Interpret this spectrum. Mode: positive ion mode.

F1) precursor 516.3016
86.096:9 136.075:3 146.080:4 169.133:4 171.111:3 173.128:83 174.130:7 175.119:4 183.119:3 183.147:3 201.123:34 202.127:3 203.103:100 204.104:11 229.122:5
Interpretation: Composition C23H42N5O8+; not identified further. Retention time: 3.5 min.
Peaks: 86.096: C5H12N+; 173.128: C8H17N2O2+; 201.123: C9H17N2O3+; 203.103: C8H15N2O4+; 229.122: C15H17O2+

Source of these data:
Source: Mus musculus
Mass spectrometer: maXis
Preparation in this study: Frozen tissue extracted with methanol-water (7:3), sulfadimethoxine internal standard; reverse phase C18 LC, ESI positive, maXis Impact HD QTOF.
Extract: methanol-water (7:3)
Health: healthy
Method: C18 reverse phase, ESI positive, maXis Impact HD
Material: caecum
Background: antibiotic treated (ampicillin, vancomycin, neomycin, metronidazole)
Treatment: vehicle gavage
Title: Antibiotic Mice All Tissue
